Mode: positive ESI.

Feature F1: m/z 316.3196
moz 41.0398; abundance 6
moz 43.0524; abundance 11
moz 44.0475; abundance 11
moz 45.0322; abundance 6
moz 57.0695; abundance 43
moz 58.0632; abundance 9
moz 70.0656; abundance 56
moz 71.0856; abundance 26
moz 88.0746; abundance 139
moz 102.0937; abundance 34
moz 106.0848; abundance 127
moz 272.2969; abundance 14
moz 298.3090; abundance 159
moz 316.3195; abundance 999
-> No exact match. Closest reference: Lauryldiethanolamine, CCCCCCCCCCCCN(CCO)CCO ([M+H]+ 274.2741), shifted by +42.0470 (+C3H6). Formula C19H41NO2, [M+H]+. Suggests C3H6 more (longer chain). The scaffold is a hypothesis. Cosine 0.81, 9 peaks. Elutes at 71 s.

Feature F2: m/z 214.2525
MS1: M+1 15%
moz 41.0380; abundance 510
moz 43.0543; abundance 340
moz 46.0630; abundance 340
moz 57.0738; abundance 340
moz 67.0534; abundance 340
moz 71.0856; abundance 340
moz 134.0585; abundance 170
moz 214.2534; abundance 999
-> Composition C14H32N+; not identified further. Likely class: Organonitrogen compounds. (p = 1.00). Elutes at 110 s.

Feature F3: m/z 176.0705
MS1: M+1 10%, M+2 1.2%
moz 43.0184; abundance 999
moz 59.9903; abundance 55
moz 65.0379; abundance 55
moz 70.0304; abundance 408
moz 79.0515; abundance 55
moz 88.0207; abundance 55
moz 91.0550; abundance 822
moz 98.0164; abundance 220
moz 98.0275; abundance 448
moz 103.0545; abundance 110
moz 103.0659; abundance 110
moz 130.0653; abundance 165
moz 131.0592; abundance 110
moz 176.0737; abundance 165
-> Composition C10H10NO2+; not identified further. Possibly formed in the source. (p = 1.00). Elutes at 134 s.

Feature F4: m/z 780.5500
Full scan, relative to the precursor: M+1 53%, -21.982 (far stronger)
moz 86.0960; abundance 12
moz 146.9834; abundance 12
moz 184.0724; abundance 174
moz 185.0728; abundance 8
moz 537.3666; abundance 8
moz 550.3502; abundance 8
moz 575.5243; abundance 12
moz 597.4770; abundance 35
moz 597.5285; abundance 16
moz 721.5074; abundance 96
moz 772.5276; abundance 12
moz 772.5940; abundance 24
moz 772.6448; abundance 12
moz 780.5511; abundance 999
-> C44H79NO8P+; most likely C44H78NO8P as [M+H]+. No structure assigned. Likely class: Glycerophospholipids. (p = 0.94). Elutes at 144 s.

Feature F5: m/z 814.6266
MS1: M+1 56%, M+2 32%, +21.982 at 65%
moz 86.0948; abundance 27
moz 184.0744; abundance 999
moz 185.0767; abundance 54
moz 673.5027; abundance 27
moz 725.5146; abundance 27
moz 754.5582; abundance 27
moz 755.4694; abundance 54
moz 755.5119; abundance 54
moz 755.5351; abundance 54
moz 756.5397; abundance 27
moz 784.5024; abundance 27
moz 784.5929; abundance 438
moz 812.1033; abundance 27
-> Lipid: PC 38:2 (C46H88NO8P, [M+H]+). Sum composition; the individual chains are not resolved. Elutes at 143 s.

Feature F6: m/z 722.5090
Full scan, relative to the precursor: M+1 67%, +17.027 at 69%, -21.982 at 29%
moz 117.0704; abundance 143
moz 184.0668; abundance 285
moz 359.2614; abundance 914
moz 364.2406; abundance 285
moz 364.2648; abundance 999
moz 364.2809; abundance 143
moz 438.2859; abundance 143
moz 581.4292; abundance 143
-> C41H73NO7P+; most likely C41H72NO7P as [M+H]+. No structure assigned. (p = 0.95). Elutes at 143 s.

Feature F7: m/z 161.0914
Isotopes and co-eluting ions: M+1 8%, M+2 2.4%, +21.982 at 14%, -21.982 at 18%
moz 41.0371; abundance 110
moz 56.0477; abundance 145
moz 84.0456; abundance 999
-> C6H13N2O3+; most likely C6H12N2O3 as [M+H]+. No structure assigned. (p = 0.95). Elutes at 100 s.
Ranked candidates for C6H12N2O3 [M+H]+: 0.12 Methyl 2,5-diamino-5-oxopentanoate, COC(=O)C(N)CCC(N)=O; 0.88 none of these

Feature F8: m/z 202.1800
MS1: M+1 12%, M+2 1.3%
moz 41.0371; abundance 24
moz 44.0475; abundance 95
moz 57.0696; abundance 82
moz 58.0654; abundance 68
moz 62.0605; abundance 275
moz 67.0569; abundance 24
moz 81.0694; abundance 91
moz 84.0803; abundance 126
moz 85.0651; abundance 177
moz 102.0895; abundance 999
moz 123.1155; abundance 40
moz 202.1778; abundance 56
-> Level 2: 4-Hydroxy-1-(2-hydroxyethyl)-2,2,6,6-tetramethylpiperidine | C11H23NO2 | [M+H]+ | CC1(C)CC(O)CC(C)(C)N1CCO. Elutes at 112 s.

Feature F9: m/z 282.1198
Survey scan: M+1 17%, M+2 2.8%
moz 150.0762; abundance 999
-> Composition C11H16N5O4+; not identified further. Likely class: Purine nucleosides. (p = 0.98). Elutes at 131 s.

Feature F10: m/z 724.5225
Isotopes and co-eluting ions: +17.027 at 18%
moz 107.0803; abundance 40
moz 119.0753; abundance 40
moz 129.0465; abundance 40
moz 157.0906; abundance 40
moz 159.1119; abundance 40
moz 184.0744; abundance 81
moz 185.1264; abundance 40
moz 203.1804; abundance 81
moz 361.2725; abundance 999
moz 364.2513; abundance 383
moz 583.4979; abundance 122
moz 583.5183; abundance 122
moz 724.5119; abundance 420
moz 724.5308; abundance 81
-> Composition C41H75NO7P+; not identified further. Likely class: Glycerophospholipids. (p = 0.99). Elutes at 143 s.

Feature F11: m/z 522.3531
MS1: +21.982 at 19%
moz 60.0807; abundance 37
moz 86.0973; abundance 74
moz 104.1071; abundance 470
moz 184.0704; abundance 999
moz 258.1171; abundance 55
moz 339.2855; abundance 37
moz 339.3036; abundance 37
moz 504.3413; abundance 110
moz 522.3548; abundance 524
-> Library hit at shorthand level: LPC 18:1 | C26H52NO7P | [M+H]+. Double-bond position and branching are not determined. Class: lysophosphatidylcholine. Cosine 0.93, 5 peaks. Elutes at 141 s.

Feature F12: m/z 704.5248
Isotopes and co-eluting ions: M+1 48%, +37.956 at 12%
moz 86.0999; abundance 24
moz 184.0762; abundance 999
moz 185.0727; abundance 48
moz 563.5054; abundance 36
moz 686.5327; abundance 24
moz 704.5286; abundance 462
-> C38H75NO8P+; most likely C38H74NO8P as [M+H]+. No structure assigned. Likely class: Glycerophospholipids. (p = 0.99). Elutes at 128 s.

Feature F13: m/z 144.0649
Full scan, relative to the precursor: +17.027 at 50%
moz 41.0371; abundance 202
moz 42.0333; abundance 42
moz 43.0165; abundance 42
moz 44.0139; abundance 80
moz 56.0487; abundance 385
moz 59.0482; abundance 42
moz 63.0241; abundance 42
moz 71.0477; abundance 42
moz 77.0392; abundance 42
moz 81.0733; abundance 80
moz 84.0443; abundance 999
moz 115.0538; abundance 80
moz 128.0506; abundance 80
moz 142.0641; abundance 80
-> C6H10NO3+; most likely C6H9NO3 as [M+H]+. No structure assigned. (p = 0.93). Elutes at 99 s.
Ranked candidates for C6H9NO3 [M+H]+: 0.33 Methyl L-pyroglutamate, COC(=O)C1CCC(O)=N1; 0.67 none of these

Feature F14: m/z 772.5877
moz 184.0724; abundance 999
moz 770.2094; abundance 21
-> Composition C43H83NO8P+; not identified further. (p = 1.00). Elutes at 144 s.

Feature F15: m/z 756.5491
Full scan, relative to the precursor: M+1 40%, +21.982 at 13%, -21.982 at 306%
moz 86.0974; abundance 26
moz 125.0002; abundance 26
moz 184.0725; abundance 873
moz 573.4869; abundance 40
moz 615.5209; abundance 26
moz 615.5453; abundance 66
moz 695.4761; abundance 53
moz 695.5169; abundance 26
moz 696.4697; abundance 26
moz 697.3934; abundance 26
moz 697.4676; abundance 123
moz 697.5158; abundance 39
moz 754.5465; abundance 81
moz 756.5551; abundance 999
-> Lipid: PC 34:3 (C42H78NO8P, [M+H]+). Elutes at 146 s.

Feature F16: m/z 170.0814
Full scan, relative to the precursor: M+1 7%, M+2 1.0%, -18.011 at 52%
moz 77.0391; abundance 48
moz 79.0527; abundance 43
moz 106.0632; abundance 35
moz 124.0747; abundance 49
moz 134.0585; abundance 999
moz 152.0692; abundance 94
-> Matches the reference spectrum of pyridoxine. Formula C8H11NO3, ion [M+H]+, structure Cc1ncc(CO)c(CO)c1O. No standard was run, so an isomer is possible. Elutes at 103 s.

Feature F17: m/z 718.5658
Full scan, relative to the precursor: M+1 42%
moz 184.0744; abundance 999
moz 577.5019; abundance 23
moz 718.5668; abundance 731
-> C40H81NO7P+; most likely C40H80NO7P as [M+H]+. No structure assigned. Likely class: Glycerophospholipids. (p = 0.98). Elutes at 146 s.

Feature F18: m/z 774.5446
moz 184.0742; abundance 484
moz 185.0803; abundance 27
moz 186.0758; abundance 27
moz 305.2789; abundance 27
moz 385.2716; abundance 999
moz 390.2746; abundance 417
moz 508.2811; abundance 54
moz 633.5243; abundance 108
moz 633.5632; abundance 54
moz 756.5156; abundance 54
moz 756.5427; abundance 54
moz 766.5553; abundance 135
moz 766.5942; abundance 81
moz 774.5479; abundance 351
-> Composition C45H77NO7P+; not identified further. Likely class: Glycerophospholipids. (p = 1.00). Elutes at 140 s.

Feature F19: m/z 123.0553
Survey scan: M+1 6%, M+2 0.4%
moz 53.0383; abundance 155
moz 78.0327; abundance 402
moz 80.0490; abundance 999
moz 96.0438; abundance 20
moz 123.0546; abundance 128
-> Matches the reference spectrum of Nicotinamide. Formula C6H6N2O, ion [M+H]+, structure NC(=O)c1cccnc1. No standard was run, so an isomer is possible. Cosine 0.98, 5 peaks. Elutes at 59 s.

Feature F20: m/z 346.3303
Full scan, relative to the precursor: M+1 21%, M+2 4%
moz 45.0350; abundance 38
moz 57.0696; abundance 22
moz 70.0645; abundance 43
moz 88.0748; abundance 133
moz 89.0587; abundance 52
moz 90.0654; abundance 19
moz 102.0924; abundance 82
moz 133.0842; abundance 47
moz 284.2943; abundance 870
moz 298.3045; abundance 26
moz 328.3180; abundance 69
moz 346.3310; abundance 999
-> Composition C20H44NO3+; not identified further. Likely class: Organonitrogen compounds. (p = 1.00). Elutes at 75 s.

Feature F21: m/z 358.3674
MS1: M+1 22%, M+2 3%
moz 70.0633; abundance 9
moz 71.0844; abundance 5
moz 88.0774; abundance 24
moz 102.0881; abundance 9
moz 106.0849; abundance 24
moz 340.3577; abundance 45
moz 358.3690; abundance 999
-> Composition C22H48NO2+; not identified further. (p = 1.00). Elutes at 66 s.

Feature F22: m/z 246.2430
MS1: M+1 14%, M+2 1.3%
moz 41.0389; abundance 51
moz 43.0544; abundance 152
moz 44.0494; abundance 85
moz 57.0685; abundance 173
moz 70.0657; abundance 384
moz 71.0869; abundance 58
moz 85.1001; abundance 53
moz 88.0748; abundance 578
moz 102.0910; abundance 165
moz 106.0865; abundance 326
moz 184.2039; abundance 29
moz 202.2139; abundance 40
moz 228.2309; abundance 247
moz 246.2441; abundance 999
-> Composition C14H32NO2+; not identified further. (p = 1.00). Elutes at 83 s.

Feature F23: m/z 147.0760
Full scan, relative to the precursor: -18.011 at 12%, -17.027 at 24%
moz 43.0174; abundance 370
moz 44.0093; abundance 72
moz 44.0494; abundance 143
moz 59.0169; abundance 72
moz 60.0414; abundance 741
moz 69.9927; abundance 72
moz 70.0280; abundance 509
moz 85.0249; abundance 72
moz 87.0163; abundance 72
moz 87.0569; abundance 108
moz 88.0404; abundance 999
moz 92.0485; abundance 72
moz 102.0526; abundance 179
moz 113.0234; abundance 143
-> C5H11N2O3+; most likely C5H10N2O3 as [M+H]+. No structure assigned. (p = 0.98). Elutes at 87 s.

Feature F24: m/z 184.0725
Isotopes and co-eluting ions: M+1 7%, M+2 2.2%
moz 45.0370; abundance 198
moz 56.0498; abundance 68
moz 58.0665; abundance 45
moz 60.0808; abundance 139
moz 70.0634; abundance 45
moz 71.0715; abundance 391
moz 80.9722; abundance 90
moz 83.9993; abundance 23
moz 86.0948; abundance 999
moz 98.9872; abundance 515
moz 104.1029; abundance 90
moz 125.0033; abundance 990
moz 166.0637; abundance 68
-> Putatively Phosphocholine (C5H14NO4P, [M+H]+): C[N+](C)(C)CCOP(=O)([O-])O. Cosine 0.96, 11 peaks. Elutes at 146 s.

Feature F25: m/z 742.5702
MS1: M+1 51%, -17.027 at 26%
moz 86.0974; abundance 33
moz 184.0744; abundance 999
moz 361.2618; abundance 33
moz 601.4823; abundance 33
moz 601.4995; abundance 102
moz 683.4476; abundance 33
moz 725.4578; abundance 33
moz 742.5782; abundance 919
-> [M+H]+ of PC O-34:3, C42H80NO7P (rule-based lipid annotation). Sum composition; the individual chains are not resolved. Elutes at 143 s.

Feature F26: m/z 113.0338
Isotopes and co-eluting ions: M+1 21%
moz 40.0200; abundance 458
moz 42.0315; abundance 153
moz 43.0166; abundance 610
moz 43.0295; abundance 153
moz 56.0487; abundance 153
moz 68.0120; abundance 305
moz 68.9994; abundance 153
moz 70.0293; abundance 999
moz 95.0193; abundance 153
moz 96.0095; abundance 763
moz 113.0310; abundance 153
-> C4H4N2O2, seen as [M+H]+. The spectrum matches Uracil, O=c1cc[nH]c(=O)[nH]1 (MSI level 2). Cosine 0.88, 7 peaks. Elutes at 83 s.

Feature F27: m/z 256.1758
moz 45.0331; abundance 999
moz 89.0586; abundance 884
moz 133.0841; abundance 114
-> C10H26NO6+; most likely C10H22O6 as [M+NH4]+. No structure assigned. (p = 0.95). Elutes at 64 s.
Ranked candidates for C10H22O6 [M+NH4]+: 0.16 pentaethylene glycol, OCCOCCOCCOCCOCCO; 0.84 none of these

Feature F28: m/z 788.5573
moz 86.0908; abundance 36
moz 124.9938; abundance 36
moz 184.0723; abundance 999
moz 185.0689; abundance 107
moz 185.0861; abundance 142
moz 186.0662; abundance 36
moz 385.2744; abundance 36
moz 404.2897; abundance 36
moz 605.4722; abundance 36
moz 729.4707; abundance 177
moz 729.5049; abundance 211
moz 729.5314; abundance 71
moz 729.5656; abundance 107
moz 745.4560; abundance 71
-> Composition C44H80NNaO7P+; not identified further. Another ion of the same compound would help confirm this. (p = 0.95). Elutes at 139 s.

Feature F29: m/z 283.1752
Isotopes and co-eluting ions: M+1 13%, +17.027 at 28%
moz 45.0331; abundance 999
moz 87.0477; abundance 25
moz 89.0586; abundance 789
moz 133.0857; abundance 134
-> Best structure, with high confidence: Hexaethylene glycol, OCCOCCOCCOCCOCCOCCO (C12H26O7, [M+H]+). Likely class: Organooxygen compounds. (p = 0.96). Elutes at 68 s.
Ranked candidates for C12H26O7 [M+H]+: 0.96 Hexaethylene glycol, OCCOCCOCCOCCOCCOCCO; 0.04 none of these

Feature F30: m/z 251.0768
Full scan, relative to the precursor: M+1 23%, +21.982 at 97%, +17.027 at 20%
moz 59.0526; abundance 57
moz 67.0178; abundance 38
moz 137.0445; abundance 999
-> C10H11N4O4+; most likely C10H10N4O4 as [M+H]+. No structure assigned. (p = 0.98). Elutes at 128 s.
Ranked candidates for C10H10N4O4 [M+H]+: 0.07 O=c1[nH]cnc2c1ncn2C1OC(CO)=CC1O; 0.04 O=c1[nH]cnc2c1ncn2C1C=C(O)C(CO)O1 (in silico); 0.89 none of these

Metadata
Sample origin: Homo sapiens
Instrument: ABI Sciex 6600 TripleTOF
Sample: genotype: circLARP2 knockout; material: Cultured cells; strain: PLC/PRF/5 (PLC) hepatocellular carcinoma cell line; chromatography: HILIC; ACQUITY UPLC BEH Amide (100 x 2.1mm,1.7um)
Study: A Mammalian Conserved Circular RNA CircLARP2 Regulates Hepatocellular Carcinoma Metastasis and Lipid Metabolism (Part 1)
